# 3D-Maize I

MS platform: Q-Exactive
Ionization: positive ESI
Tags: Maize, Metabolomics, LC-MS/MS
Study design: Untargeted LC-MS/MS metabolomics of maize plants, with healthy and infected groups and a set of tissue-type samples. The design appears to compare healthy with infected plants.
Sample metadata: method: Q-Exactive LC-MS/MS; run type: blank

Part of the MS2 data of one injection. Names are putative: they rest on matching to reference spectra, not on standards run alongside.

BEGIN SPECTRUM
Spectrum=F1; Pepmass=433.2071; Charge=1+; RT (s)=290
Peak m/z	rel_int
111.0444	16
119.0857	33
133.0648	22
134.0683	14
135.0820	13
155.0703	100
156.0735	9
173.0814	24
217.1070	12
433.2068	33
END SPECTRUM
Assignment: Likely formula C20H32O10 ([M+H]+, ion C20H33O10+).
Peak assignments: 433.2068 C20H33O10+ (precursor); 217.1070 C10H17O5+; 173.0814 C8H13O4+; 155.0703 C8H11O3+; 133.0648 C9H9O+; 119.0857 C9H11+; 111.0444 C6H7O2+
Possible structures for C20H32O10 [M+H]+ (probability): 43% 1,4,7,14,17,20-hexaoxacyclohexacosane-8,13,21,26-tetrone, O=C1CCCCC(=O)OCCOCCOC(=O)CCCCC(=O)OCCOCCO1; 57% other

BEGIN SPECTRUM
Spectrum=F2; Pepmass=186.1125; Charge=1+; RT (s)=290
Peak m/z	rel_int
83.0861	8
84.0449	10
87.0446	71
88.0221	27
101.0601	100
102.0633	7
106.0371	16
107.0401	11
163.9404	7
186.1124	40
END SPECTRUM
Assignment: Composition C9H16NO3+; not identified further.
Peak assignments: 186.1124 C9H16NO3+ (precursor); 101.0601 C5H9O2+ (C4H7NO lost); 87.0446 C4H7O2+ (C5H9NO lost); 84.0449 C4H6NO+; 83.0861 C6H11+

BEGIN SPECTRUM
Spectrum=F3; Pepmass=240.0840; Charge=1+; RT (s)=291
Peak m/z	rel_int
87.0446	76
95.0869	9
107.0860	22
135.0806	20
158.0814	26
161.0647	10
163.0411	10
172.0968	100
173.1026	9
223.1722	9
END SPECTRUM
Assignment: Likely formula C9H15NO5 ([M+Na]+, ion C9H15NNaO5+). This ion alone may not settle the call.
Peak assignments: 172.0968 C8H14NO3+ (CHNaO2 lost); 158.0814 C7H12NO3+ (C2H3NaO2 lost); 107.0860 C8H11+; 87.0446 C4H7O2+

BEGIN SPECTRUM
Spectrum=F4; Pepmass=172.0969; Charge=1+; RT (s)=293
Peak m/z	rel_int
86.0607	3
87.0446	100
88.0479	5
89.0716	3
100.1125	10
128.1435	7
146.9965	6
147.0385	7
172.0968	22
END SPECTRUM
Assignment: Composition C8H14NO3+; not identified further.
Peak assignments: 172.0968 C8H14NO3+ (precursor); 100.1125 C6H14N+ (C2O3 lost); 87.0446 C4H7O2+ (C4H7NO lost)

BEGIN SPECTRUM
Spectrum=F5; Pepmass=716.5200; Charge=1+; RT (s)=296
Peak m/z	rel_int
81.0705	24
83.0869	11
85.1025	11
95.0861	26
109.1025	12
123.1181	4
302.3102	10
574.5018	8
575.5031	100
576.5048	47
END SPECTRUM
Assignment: phosphatidylethanolamine; PE 34:2; C39H74NO8P; [M+H]+. Sum composition; the individual chains are not resolved.
Peak assignments: 575.5031 C37H67O4+; 123.1181 C9H15+; 109.1025 C8H13+; 95.0861 C7H11+; 81.0705 C6H9+

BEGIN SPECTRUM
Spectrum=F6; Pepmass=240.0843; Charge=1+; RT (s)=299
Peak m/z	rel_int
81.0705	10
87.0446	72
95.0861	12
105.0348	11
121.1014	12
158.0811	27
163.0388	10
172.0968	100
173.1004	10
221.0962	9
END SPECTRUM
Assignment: Likely formula C9H15NO5 ([M+Na]+, ion C9H15NNaO5+). This ion alone may not settle the call.
Peak assignments: 172.0968 C8H14NO3+ (CHNaO2 lost); 163.0388 C9H7O3+ (H8NNaO2 lost); 158.0811 C7H12NO3+ (C2H3NaO2 lost); 95.0861 C7H11+; 87.0446 C4H7O2+; 81.0705 C6H9+

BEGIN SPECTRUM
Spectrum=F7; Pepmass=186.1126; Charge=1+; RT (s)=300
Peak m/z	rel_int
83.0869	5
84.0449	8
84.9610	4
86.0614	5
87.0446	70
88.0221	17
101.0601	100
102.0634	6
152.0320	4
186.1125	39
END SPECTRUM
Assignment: Composition C9H16NO3+; not identified further.
Peak assignments: 186.1125 C9H16NO3+ (precursor); 101.0601 C5H9O2+ (C4H7NO lost); 87.0446 C4H7O2+ (C5H9NO lost); 84.0449 C4H6NO+

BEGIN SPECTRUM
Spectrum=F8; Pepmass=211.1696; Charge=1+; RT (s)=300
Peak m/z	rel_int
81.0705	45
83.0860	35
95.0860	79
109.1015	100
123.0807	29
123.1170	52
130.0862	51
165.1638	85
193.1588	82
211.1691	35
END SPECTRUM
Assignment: Composition C13H23O2+; not identified further.
Peak assignments: 211.1691 C13H23O2+ (precursor); 193.1588 C13H21O+ (H2O lost); 165.1638 C12H21+ (CH2O2 lost); 123.1170 C9H15+ (C4H8O2 lost); 123.0807 C8H11O+ (C5H12O lost); 109.1015 C8H13+; 95.0860 C7H11+; 83.0860 C6H11+; 81.0705 C6H9+

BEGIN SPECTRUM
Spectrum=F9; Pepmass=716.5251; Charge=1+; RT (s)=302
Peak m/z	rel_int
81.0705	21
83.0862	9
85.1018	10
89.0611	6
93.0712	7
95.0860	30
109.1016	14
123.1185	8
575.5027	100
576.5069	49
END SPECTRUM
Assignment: PE 34:2, C39H74NO8P, [M+H]+; phosphatidylethanolamine by its class-specific fragments.
Peak assignments: 575.5027 C37H67O4+; 109.1016 C8H13+; 95.0860 C7H11+; 85.1018 C6H13+; 83.0862 C6H11+; 81.0705 C6H9+

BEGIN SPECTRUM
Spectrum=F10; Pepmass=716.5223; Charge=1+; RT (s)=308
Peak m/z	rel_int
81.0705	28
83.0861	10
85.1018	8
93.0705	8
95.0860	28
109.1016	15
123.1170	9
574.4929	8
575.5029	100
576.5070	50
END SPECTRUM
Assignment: Fragments are those of a phosphatidylethanolamine. Mass fits PE 34:2, C39H74NO8P, as [M+H]+.
Peak assignments: 575.5029 C37H67O4+; 123.1170 C9H15+; 109.1016 C8H13+; 95.0860 C7H11+; 93.0705 C7H9+; 85.1018 C6H13+; 83.0861 C6H11+; 81.0705 C6H9+

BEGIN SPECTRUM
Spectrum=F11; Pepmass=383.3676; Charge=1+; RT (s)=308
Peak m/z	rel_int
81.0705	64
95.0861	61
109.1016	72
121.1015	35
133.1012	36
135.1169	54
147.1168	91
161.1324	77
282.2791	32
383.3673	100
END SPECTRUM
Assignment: Composition C28H47+; not identified further. Likely class: Steroids and steroid derivatives.
Peak assignments: 383.3673 C28H47+ (precursor); 161.1324 C12H17+; 147.1168 C11H15+; 135.1169 C10H15+; 133.1012 C10H13+; 121.1015 C9H13+; 109.1016 C8H13+; 95.0861 C7H11+; 81.0705 C6H9+
Possible structures (probability): 26% Campesterol, CC(C)C(C)CCC(C)C1CCC2C3CC=C4CC(O)CCC4(C)C3CCC12C as [M+H-H2O]+; 4% 6alpha-hydroxycampestanol, CC(C)C(C)CCC(C)C1CCC2C3CC(O)C4CC(O)CCC4(C)C3CCC12C as [M+H-2H2O]+; 70% other

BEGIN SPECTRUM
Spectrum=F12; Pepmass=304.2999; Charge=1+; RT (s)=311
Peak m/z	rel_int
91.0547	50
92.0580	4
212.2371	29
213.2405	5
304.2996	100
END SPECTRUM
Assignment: [M]+ of C21H38N: Benzododecinium, CCCCCCCCCCCC[N+](C)(C)Cc1ccccc1, or an isomer much like it.
Peak assignments: 304.2996 C21H38N+ (precursor); 212.2371 C14H30N+ (C7H8 lost); 91.0547 C7H7+
Possible structures for C21H38N [M]+ (probability): 97% Benzododecinium, CCCCCCCCCCCC[N+](C)(C)Cc1ccccc1; 3% other

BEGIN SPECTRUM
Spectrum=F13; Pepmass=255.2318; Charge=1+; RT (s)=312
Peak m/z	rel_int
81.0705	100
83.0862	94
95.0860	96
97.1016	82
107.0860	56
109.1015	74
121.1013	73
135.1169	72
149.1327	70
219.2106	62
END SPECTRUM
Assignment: Composition C16H31O2+; not identified further. Likely class: Fatty Acyls.
Peak assignments: 219.2106 C16H27+ (2 H2O lost); 135.1169 C10H15+; 121.1013 C9H13+; 109.1015 C8H13+; 107.0860 C8H11+; 97.1016 C7H13+; 95.0860 C7H11+; 83.0862 C6H11+; 81.0705 C6H9+

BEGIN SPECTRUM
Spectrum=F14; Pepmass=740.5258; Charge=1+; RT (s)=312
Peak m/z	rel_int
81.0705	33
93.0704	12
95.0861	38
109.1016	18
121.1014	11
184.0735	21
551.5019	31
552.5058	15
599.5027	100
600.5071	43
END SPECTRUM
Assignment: Composition C41H75NO8P+; not identified further.
Peak assignments: 599.5027 C39H67O4+; 184.0735 C5H15NO4P+; 121.1014 C9H13+; 109.1016 C8H13+; 95.0861 C7H11+; 93.0704 C7H9+; 81.0705 C6H9+

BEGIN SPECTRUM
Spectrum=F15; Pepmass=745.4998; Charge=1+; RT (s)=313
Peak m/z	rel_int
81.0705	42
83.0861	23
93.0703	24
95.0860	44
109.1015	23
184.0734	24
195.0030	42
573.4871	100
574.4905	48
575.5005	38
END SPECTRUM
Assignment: Likely formula C40H73O10P ([M+H]+, ion C40H74O10P+).
Peak assignments: 573.4871 C37H65O4+; 184.0734 C9H12O4+•; 109.1015 C8H13+; 95.0860 C7H11+; 93.0703 C7H9+; 83.0861 C6H11+; 81.0705 C6H9+

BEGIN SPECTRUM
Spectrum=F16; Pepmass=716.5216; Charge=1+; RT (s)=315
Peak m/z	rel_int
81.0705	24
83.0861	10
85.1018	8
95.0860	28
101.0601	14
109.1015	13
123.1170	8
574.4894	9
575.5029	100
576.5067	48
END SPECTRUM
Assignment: PE 34:2, C39H74NO8P, [M+H]+; phosphatidylethanolamine by its class-specific fragments.
Peak assignments: 575.5029 C37H67O4+; 123.1170 C9H15+; 109.1015 C8H13+; 101.0601 C5H9O2+; 95.0860 C7H11+; 85.1018 C6H13+; 83.0861 C6H11+; 81.0705 C6H9+

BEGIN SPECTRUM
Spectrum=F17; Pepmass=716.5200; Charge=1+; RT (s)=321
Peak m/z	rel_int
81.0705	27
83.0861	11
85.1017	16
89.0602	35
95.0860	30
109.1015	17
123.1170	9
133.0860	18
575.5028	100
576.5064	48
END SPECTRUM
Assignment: phosphatidylethanolamine; PE 34:2; C39H74NO8P; [M+H]+.
Peak assignments: 575.5028 C37H67O4+; 123.1170 C9H15+; 109.1015 C8H13+; 95.0860 C7H11+; 85.1017 C6H13+; 83.0861 C6H11+; 81.0705 C6H9+

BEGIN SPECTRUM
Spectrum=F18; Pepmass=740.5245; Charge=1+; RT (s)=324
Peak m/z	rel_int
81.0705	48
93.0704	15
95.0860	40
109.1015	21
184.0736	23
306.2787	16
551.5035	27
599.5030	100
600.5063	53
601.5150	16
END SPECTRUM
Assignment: Composition C41H75NO8P+; not identified further.
Peak assignments: 599.5030 C39H67O4+; 551.5035 C35H67O4+; 306.2787 C20H36NO+; 184.0736 C5H15NO4P+; 109.1015 C8H13+; 95.0860 C7H11+; 93.0704 C7H9+; 81.0705 C6H9+

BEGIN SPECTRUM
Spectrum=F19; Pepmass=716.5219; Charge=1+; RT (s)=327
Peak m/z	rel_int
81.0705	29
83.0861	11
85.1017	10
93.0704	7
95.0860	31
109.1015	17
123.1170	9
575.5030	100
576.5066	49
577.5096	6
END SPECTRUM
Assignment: [M+H]+ of PE 34:2, C39H74NO8P (rule-based lipid annotation).
Peak assignments: 575.5030 C37H67O4+; 123.1170 C9H15+; 109.1015 C8H13+; 95.0860 C7H11+; 93.0704 C7H9+; 85.1017 C6H13+; 83.0861 C6H11+; 81.0705 C6H9+

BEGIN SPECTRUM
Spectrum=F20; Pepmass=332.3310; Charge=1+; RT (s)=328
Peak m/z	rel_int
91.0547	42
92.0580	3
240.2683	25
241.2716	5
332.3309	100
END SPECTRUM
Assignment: [M]+ of C23H42N: Benzyl-dimethyl-tetradecylammonium, CCCCCCCCCCCCCC[N+](C)(C)Cc1ccccc1, or an isomer much like it.
Peak assignments: 332.3309 C23H42N+ (precursor); 240.2683 C16H34N+ (C7H8 lost); 91.0547 C7H7+
Possible structures for C23H42N [M]+ (probability): 96% Benzyl-dimethyl-tetradecylammonium, CCCCCCCCCCCCCC[N+](C)(C)Cc1ccccc1; 4% other

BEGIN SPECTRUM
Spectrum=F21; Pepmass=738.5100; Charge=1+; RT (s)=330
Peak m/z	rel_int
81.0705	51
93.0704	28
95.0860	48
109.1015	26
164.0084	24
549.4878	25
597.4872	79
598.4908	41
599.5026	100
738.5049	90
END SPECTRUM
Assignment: [M+H]+ of PE 36:5, C41H72NO8P (rule-based lipid annotation). Sum composition; the individual chains are not resolved.
Peak assignments: 738.5049 C41H73NO8P+ (precursor); 599.5026 C39H67O4+; 549.4878 C35H65O4+; 109.1015 C8H13+; 95.0860 C7H11+; 93.0704 C7H9+; 81.0705 C6H9+

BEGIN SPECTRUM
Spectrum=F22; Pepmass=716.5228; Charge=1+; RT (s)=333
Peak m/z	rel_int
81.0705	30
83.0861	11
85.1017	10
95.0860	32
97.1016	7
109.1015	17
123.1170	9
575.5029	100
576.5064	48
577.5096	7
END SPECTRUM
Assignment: PE 34:2, C39H74NO8P, [M+H]+; phosphatidylethanolamine by its class-specific fragments.
Peak assignments: 575.5029 C37H67O4+; 123.1170 C9H15+; 109.1015 C8H13+; 97.1016 C7H13+; 95.0860 C7H11+; 85.1017 C6H13+; 83.0861 C6H11+; 81.0705 C6H9+

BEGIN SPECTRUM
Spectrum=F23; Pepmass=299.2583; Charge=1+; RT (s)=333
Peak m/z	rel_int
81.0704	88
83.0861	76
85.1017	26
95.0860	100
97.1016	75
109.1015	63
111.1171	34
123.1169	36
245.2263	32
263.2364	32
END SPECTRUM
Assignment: Composition C18H35O3+; not identified further.
Peak assignments: 245.2263 C18H29+ (3 H2O lost); 123.1169 C9H15+; 111.1171 C8H15+; 109.1015 C8H13+; 97.1016 C7H13+; 95.0860 C7H11+; 85.1017 C6H13+; 83.0861 C6H11+; 81.0704 C6H9+

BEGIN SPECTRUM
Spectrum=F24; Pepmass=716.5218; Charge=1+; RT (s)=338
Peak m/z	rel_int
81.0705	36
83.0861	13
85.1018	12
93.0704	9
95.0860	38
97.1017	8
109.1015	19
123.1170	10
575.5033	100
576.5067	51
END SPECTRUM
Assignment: phosphatidylethanolamine; PE 34:2; C39H74NO8P; [M+H]+.
Peak assignments: 575.5033 C37H67O4+; 123.1170 C9H15+; 109.1015 C8H13+; 97.1017 C7H13+; 95.0860 C7H11+; 93.0704 C7H9+; 85.1018 C6H13+; 83.0861 C6H11+; 81.0705 C6H9+

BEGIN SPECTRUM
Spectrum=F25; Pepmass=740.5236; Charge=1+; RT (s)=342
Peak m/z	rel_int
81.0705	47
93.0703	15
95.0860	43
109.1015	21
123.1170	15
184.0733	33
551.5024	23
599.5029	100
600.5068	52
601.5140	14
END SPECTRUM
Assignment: Composition C41H75NO8P+; not identified further.
Peak assignments: 599.5029 C39H67O4+; 184.0733 C5H15NO4P+; 123.1170 C9H15+; 109.1015 C8H13+; 95.0860 C7H11+; 93.0703 C7H9+; 81.0705 C6H9+

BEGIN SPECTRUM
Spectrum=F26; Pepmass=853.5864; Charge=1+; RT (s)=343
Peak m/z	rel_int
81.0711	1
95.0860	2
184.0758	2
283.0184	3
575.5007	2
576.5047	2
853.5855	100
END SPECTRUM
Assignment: Unassigned.

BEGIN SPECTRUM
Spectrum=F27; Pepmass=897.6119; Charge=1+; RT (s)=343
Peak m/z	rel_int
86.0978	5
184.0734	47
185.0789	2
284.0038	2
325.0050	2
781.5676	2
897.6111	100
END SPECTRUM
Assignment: Not annotated.

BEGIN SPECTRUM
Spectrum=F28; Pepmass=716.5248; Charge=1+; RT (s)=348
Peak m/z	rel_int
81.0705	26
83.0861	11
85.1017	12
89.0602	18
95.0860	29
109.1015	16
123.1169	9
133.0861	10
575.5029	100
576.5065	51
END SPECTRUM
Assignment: [M+H]+ of PE 34:2, C39H74NO8P (rule-based lipid annotation).
Peak assignments: 575.5029 C37H67O4+; 123.1169 C9H15+; 109.1015 C8H13+; 95.0860 C7H11+; 85.1017 C6H13+; 83.0861 C6H11+; 81.0705 C6H9+

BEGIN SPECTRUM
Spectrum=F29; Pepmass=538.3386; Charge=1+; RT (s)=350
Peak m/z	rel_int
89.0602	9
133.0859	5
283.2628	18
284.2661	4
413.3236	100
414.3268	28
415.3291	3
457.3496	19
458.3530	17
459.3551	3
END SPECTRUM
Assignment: Unknown.

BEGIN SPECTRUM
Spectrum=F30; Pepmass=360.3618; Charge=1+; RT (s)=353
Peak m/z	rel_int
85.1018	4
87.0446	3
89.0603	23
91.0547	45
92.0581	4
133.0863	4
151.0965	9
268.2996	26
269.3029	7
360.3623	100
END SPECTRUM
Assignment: Composition C25H46N+; not identified further.
Peak assignments: 360.3623 C25H46N+ (precursor); 268.2996 C18H38N+ (C7H8 lost); 91.0547 C7H7+; 85.1018 C6H13+

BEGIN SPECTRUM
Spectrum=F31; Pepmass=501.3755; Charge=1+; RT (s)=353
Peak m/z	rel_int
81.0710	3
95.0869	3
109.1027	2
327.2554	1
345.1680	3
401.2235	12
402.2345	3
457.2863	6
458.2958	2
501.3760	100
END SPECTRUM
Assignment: No annotation.

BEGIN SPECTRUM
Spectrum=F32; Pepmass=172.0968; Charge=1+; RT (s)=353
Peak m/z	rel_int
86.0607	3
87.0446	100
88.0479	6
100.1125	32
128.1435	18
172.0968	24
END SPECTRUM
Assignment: Composition C8H14NO3+; not identified further.
Peak assignments: 172.0968 C8H14NO3+ (precursor); 100.1125 C6H14N+ (C2O3 lost); 87.0446 C4H7O2+ (C4H7NO lost)

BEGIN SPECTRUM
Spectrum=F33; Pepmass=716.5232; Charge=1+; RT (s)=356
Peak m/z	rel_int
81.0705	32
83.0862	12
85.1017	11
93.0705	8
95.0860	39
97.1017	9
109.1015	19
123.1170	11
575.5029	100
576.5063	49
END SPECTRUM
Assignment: PE 34:2, C39H74NO8P, [M+H]+; phosphatidylethanolamine by its class-specific fragments.
Peak assignments: 575.5029 C37H67O4+; 123.1170 C9H15+; 109.1015 C8H13+; 97.1017 C7H13+; 95.0860 C7H11+; 93.0705 C7H9+; 85.1017 C6H13+; 83.0862 C6H11+; 81.0705 C6H9+

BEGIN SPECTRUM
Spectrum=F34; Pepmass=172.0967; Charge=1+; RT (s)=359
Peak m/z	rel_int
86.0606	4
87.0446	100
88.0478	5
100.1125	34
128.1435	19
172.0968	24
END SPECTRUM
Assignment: Composition C8H14NO3+; not identified further.
Peak assignments: 172.0968 C8H14NO3+ (precursor); 100.1125 C6H14N+ (C2O3 lost); 87.0446 C4H7O2+ (C4H7NO lost)

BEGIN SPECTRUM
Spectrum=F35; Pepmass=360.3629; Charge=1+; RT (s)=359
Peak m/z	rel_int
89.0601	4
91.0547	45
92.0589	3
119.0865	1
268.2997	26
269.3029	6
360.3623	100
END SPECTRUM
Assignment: [M]+ of C25H46N: Cetalkonium, CCCCCCCCCCCCCCCC[N+](C)(C)Cc1ccccc1, or an isomer much like it.
Peak assignments: 360.3623 C25H46N+ (precursor); 268.2997 C18H38N+ (C7H8 lost); 91.0547 C7H7+
Possible structures for C25H46N [M]+ (probability): 95% Cetalkonium, CCCCCCCCCCCCCCCC[N+](C)(C)Cc1ccccc1; 5% other

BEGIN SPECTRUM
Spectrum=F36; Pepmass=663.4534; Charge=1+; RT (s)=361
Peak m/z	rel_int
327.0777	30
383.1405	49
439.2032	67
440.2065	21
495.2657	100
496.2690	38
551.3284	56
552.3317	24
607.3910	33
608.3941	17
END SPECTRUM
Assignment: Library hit: Tris(2,4-di-tert-butylphenyl)phosphate; C42H63O4P; [M+H]+; CC(C)(C)c1ccc(OP(=O)(Oc2ccc(C(C)(C)C)cc2C(C)(C)C)Oc2ccc(C(C)(C)C)cc2C(C)(C)C)c(C(C)(C)C)c1.
Peak assignments: 607.3910 C38H56O4P+ (C4H8 lost); 551.3284 C34H48O4P+; 495.2657 C30H40O4P+; 439.2032 C26H32O4P+; 383.1405 C22H24O4P+; 327.0777 C18H16O4P+

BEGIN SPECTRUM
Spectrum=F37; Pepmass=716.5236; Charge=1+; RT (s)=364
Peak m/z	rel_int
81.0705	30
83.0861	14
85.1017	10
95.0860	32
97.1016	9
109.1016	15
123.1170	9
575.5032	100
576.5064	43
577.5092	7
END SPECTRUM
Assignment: Lipid: PE 34:2 (C39H74NO8P, [M+H]+).
Peak assignments: 575.5032 C37H67O4+; 123.1170 C9H15+; 109.1016 C8H13+; 97.1016 C7H13+; 95.0860 C7H11+; 85.1017 C6H13+; 83.0861 C6H11+; 81.0705 C6H9+

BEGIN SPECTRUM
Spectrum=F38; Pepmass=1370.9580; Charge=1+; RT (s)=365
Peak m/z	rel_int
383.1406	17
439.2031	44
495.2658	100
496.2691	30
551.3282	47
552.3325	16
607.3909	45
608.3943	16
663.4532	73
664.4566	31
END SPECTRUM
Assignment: Unknown.
